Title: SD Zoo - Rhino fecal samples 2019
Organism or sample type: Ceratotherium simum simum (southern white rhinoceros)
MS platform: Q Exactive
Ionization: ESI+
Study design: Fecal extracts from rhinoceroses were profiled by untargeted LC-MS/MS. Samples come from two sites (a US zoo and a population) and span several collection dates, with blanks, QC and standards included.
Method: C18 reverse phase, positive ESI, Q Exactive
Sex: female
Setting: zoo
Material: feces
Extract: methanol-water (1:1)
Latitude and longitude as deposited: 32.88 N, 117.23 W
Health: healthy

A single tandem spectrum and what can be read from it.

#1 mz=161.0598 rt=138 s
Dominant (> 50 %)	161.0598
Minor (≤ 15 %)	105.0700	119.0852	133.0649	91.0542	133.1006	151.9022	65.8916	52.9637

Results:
1 (161.0598): The ion is C10H9O2+.
Peaks:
  161.0598 C10H9O2+ (precursor)
  133.0649 C9H9O+
  105.0700 C8H9+
  91.0542 C7H7+
